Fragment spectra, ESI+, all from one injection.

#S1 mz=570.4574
89.0597 | 100 [C4H9O2+]; 133.0858 | 57 [C6H13O3+]; 177.1123 | 20 [C8H17O4+]; 249.2126 | 5; 371.2278 | 11 [C16H35O9+]; 410.9230 | 4; 445.7578 | 5
Result: C29H64NO9+; most likely C29H60O9 as [M+NH4]+. No structure assigned. Confidence 0.95. Eluted at 431 s.
Structure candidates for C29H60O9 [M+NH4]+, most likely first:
CCCCCCCCCCCC(C)OCCOCCOCCOCCOCCOCCOCCOCCO: 26%
CCCCCCCCCCCCCOCCOCCOCCOCCOCCOCCOCCOCCO: 14%
CCCCCCCCCCC(CC)OCCOCCOCCOCCOCCOCCOCCOCCO (in silico): 4%
CCCCCCC(CCCCCC)OCCOCCOCCOCCOCCOCCOCCOCCO (in silico): 3%
other: 53%

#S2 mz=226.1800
81.0700 | 47 [C6H9+]; 83.0858 | 36 [C6H11+]; 90.9767 | 13; 93.0701 | 12 [C7H9+]; 95.0858 | 38 [C7H11+]; 97.1014 | 27 [C7H13+]; 124.1121 | 10 [C8H14N+]; 163.1487 | 29 [C12H19+]; 180.1749 | 71 [C12H22N+]; 192.9116 | 25; 208.1692 | 12 [C13H22NO+]; 208.9461 | 11; 220.9065 | 27; 226.1802 | 100 [C13H24NO2+ precursor]
Result: The ion is C13H24NO2+. Confidence 1.00. Eluted at 254 s.

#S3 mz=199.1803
72.0445 | 4 [C3H6NO+]; 74.0967 | 100 [C4H12N+]; 83.0858 | 8 [C6H11+]; 100.0757 | 35 [C5H10NO+]; 199.1803 | 30 [C11H23N2O+ precursor]
Result: C11H23N2O+; most likely C11H22N2O as [M+H]+. No structure assigned. Likely class: Organic carbonic acids and derivatives. Confidence 0.95. Eluted at 345 s.
Structure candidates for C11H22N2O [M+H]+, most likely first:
3-cyclohexyl-1,1-diethylurea, CCN(CC)C(=O)NC1CCCCC1: 20%
other: 80%

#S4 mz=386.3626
130.9665 | 5; 297.2783 | 100 [C19H37O2+]; 298.2834 | 16; 386.3639 | 21 [C23H48NO3+ precursor]
Result: The ion is C23H48NO3+. Confidence 0.95. Eluted at 415 s.

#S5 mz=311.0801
68.0498 | 8; 92.0494 | 5 [C6H6N+]; 108.0443 | 44 [C6H6NO+]; 154.0611 | 4 [C6H8N3O2+]; 155.0690 | 6; 156.0113 | 74 [C6H6NO2S+]; 156.0768 | 96 [C6H10N3O2+]; 173.0582 | 4; 218.0231 | 13 [C6H8N3O4S+]; 236.0333 | 4; 245.1032 | 20 [C12H13N4O2+]; 311.0804 | 100 [C12H15N4O4S+ precursor]
Result: C12H14N4O4S, seen as [M+H]+. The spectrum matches Sulfadimethoxine, c1cc(S(=O)(=O)Nc2cc(OC)nc(OC)n2)ccc1N (MSI level 2). Could also be Sulfadoxine (COc1ncnc(NS(=O)(=O)c2ccc(N)cc2)c1OC). Class: Benzenoids > Benzene and substituted derivatives. Eluted at 209 s.

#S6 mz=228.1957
81.0699 | 40 [C6H9+]; 88.0758 | 30 [C4H10NO+]; 95.0857 | 100 [C7H11+]; 97.1011 | 29 [C7H13+]; 109.1014 | 50 [C8H13+]; 117.0841 | 19; 175.1485 | 25 [C13H19+]; 210.1851 | 30 [C13H24NO+]; 222.9042 | 24
Result: The ion is C13H26NO2+. Confidence 1.00. Eluted at 270 s.

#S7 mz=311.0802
108.0443 | 42 [C6H6NO+]; 156.0113 | 72 [C6H6NO2S+ from *S(=O)(=O)c1ccc(N)cc1]; 156.0768 | 98 [C6H10N3O2+ from *Nc1cc(OC)nc(OC)n1]; 218.0231 | 11 [C6H8N3O4S+ from *S(=O)(=O)Nc1cc(OC)nc(OC)n1]; 245.1028 | 19 [C12H13N4O2+]; 311.0802 | 100 [C12H15N4O4S+ precursor]
Result: Level 2: Sulfadimethoxine | C12H14N4O4S | [M+H]+ | COc1cc(NS(=O)(=O)c2ccc(N)cc2)nc(OC)n1. (Benzene and substituted derivatives). Eluted at 239 s.

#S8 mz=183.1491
57.0704 | 4 [C4H9+]; 72.0811 | 100 [C4H10N+]; 102.9480 | 4; 105.0335 | 16; 155.9746 | 15
Result: C10H19N2O+; most likely C10H18N2O as [M+H]+. No structure assigned. Confidence 0.92. Eluted at 192 s.

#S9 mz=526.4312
67.9343 | 8; 89.0598 | 100; 90.0693 | 6; 133.0859 | 74; 246.2814 | 8; 327.2014 | 32 [C14H31O8+]
Result: C27H60NO8+; most likely C27H56O8 as [M+NH4]+. No structure assigned. Likely class: Organooxygen compounds. Confidence 0.96. Eluted at 432 s.
Structure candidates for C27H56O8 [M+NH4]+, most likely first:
CCCCCCCCCCCCCOCCOCCOCCOCCOCCOCCOCCO: 19%
CCCCCCCCCCCC(C)OCCOCCOCCOCCOCCOCCOCCO (in silico): 10%
other: 71%

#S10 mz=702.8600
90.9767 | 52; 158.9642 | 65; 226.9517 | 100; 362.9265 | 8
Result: Unknown. Eluted at 706 s.

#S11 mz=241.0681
159.0652 | 36 [C7H11O4+]; 181.0472 | 100 [C7H10NaO4+]; 241.0684 | 68 [C9H14NaO6+ precursor]
Result: [M+Na]+ of C9H14O6: triacetin, CC(=O)OCC(COC(C)=O)OC(C)=O, or an isomer much like it. Likely class: Glycerolipids. Confidence 0.96. Eluted at 2 s.
Structure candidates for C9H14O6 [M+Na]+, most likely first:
triacetin, CC(=O)OCC(COC(C)=O)OC(C)=O: 45%
other: 55%

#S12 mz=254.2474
55.0548 | 15 [C4H7+]; 57.0704 | 18 [C4H9+]; 60.0449 | 31 [C2H6NO+]; 69.0703 | 32 [C5H9+]; 71.0858 | 6 [C5H11+]; 83.0857 | 29 [C6H11+]; 85.1011 | 4 [C6H13+]; 97.1013 | 21 [C7H13+]; 111.1171 | 14 [C8H15+]; 118.9715 | 5; 125.1325 | 5 [C9H17+]; 185.8896 | 5; 212.2372 | 64 [C14H30N+]; 254.2477 | 100 [C16H32NO+ precursor]
Result: The ion is C16H32NO+. Confidence 1.00. Eluted at 706 s.

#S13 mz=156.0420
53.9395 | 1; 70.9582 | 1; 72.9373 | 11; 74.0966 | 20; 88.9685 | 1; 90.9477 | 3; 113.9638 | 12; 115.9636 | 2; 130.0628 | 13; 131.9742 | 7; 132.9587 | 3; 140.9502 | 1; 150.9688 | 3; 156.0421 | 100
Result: No annotation. Eluted at 154 s.

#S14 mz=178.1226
58.0656 | 25 [C3H8N+]; 91.0543 | 19 [C7H7+]; 119.0492 | 64 [C8H7O+]; 120.0526 | 3; 160.0394 | 3; 178.1227 | 100 [C11H16NO+ precursor]
Result: The ion is C11H16NO+. Likely class: Benzene and substituted derivatives. Confidence 1.00. Eluted at 14 s.
Structure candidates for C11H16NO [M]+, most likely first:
(3-formylphenyl)methyl-trimethylazanium, C[N+](C)(C)Cc1cccc(C=O)c1: 29%
(2-formylphenyl)methyl-trimethylazanium, C[N+](C)(C)Cc1ccccc1C=O: 27%
trimethyl(phenacyl)azanium, C[N+](C)(C)CC(=O)c1ccccc1: 16%
(4-formylphenyl)methyl-trimethylazanium, C[N+](C)(C)Cc1ccc(C=O)cc1: 4%
other: 24%

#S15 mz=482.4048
57.9617 | 4; 89.0597 | 100; 127.1412 | 5; 133.0857 | 45; 148.0127 | 6; 259.9389 | 6; 283.1758 | 28 [C12H27O7+]; 437.6952 | 6
Result: C25H56NO7+; most likely C25H52O7 as [M+NH4]+. No structure assigned. Likely class: Organooxygen compounds. Confidence 0.90. Eluted at 433 s.
Structure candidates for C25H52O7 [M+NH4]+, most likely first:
CCCCCCCCCCCCCOCCOCCOCCOCCOCCOCCO: 28%
CCCCCCCCCCCC(C)OCCOCCOCCOCCOCCOCCO (in silico): 6%
other: 66%

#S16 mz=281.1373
57.0339 | 14 [C3H5O+]; 61.0288 | 6 [C2H5O2+]; 69.0338 | 34 [C4H5O+]; 83.0492 | 14 [C5H7O+]; 85.0285 | 17 [C4H5O2+]; 91.0388 | 5 [C3H7O3+]; 107.0855 | 57 [C8H11+]; 111.0440 | 11 [C6H7O2+]; 119.0854 | 6 [C9H11+]; 129.0548 | 16 [C6H9O3+]; 135.0804 | 100 [C9H11O+]; 136.0840 | 5
Result: The ion is C15H21O5+. Confidence 1.00. Eluted at 327 s.
Structure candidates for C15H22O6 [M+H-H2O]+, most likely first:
Cc1ccc(C2OC(CO)C(O)C(C(O)CO)O2)cc1C: 27%
Cc1ccc(C2OCC(O)C(C(O)C(O)CO)O2)cc1C: 9%
Cc1ccc(C2OCC(O)C(C(O)C(O)CO)O2)c(C)c1: 7%
other: 57%

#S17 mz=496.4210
85.9104 | 4; 89.0597 | 100; 133.0859 | 54; 177.1126 | 11; 283.1755 | 35 [C12H27O7+]; 444.5002 | 5; 460.7531 | 5
Result: C26H58NO7+; most likely C26H54O7 as [M+NH4]+. No structure assigned. Likely class: Organooxygen compounds. Confidence 0.91. Eluted at 457 s.
Structure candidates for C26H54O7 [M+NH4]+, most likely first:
3,6,9,12,15,18-Hexaoxadotriacontan-1-ol, CCCCCCCCCCCCCCOCCOCCOCCOCCOCCOCCO: 30%
CCCCCCCCCCCCC(C)OCCOCCOCCOCCOCCOCCO (in silico): 7%
other: 63%

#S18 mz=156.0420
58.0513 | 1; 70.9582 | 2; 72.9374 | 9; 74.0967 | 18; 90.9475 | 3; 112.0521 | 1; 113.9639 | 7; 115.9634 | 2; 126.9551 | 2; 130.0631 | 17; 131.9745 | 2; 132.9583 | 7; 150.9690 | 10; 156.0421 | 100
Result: Unknown. Eluted at 94 s.

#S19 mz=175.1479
79.0545 | 4 [C6H7+]; 81.0700 | 15 [C6H9+]; 88.0217 | 8; 91.0541 | 12 [C7H7+]; 93.0700 | 15 [C7H9+]; 95.0857 | 12 [C7H11+]; 105.0700 | 17 [C8H9+]; 107.0856 | 8 [C8H11+]; 119.0857 | 33 [C9H11+]; 130.0323 | 4; 132.0806 | 20; 133.1012 | 34 [C10H13+]; 147.1169 | 22 [C11H15+]; 175.1484 | 100 [C13H19+ precursor]
Result: The ion is C13H19+. May be an in-source fragment. Confidence 1.00. Eluted at 276 s.

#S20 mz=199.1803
74.0967 | 100 [C4H12N+]; 83.0856 | 4 [C6H11+]; 100.0756 | 28 [C5H10NO+]; 199.1808 | 25 [C11H23N2O+ precursor]
Result: C11H23N2O+; most likely C11H22N2O as [M+H]+. No structure assigned. Likely class: Organic carbonic acids and derivatives. Confidence 0.96. Eluted at 210 s.
Structure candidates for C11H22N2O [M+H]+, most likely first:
3-cyclohexyl-1,1-diethylurea, CCN(CC)C(=O)NC1CCCCC1: 20%
other: 80%

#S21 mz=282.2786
55.0548 | 6 [C4H7+]; 57.0703 | 9 [C4H9+]; 60.0449 | 21 [C2H6NO+]; 64.9779 | 5; 69.0703 | 18 [C5H9+]; 71.0858 | 7 [C5H11+]; 83.0858 | 30 [C6H11+]; 85.1015 | 6 [C6H13+]; 97.1013 | 9 [C7H13+]; 152.0571 | 6; 170.9330 | 4; 204.2301 | 5; 240.2688 | 40 [C16H34N+]; 282.2786 | 100 [C18H36NO+ precursor]
Result: The ion is C18H36NO+. Confidence 1.00. Eluted at 705 s.
Structure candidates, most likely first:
N-[(E)-hexadec-2-enyl]acetamide, CCCCCCCCCCCCCC=CCNC(C)=O as [M+H]+: 44%
N-[(2S,3R)-3-hydroxyhexadecan-2-yl]acetamide, CCCCCCCCCCCCCC(O)C(C)NC(C)=O as [M+H-H2O]+: 8%
other: 48%

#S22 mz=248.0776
124.0871 | 23; 136.0619 | 100 [C5H6N5+]; 248.0780 | 21 [C10H10N5O3+ precursor]
Result: Tentative composition C10H10N5O3+. Confidence 0.58. Eluted at 705 s.

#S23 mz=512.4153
89.0597 | 100 [C4H9O2+]; 133.0859 | 63 [C6H13O3+]; 177.1120 | 8 [C8H17O4+]; 300.2760 | 4; 327.2023 | 23 [C14H31O8+]
Result: C26H58NO8+; most likely C26H54O8 as [M+NH4]+. No structure assigned. Likely class: Organooxygen compounds. Confidence 0.96. Eluted at 410 s.
Structure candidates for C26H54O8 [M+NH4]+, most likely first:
Dodecylheptaglycol, CCCCCCCCCCCCOCCOCCOCCOCCOCCOCCOCCO: 30%
CCCCCCCCCCC(C)OCCOCCOCCOCCOCCOCCOCCO (in silico): 5%
other: 65%

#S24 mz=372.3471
283.2629 | 100 [C18H35O2+]; 284.2665 | 10; 372.3465 | 20 [C22H46NO3+ precursor]
Result: The ion is C22H46NO3+. Confidence 0.99. Eluted at 424 s.

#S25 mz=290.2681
56.0498 | 6 [C3H6N+]; 57.0705 | 4 [C4H9+]; 58.0655 | 6 [C3H8N+]; 74.0604 | 11 [C3H8NO+]; 88.0759 | 10 [C4H10NO+]; 118.0858 | 5 [C5H12NO2+]; 122.0810 | 9 [C4H12NO3+]; 242.2479 | 42 [C15H32NO+]; 243.2515 | 4; 272.2596 | 2 [C16H34NO2+]; 290.2687 | 100 [C16H36NO3+ precursor]
Result: The ion is C16H36NO3+. Likely class: Organonitrogen compounds. Confidence 0.99. Eluted at 298 s.

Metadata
MS platform: Q Exactive
Run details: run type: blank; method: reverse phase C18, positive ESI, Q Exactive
Project: ABX 3D Mouse Plates 1-16
MassIVE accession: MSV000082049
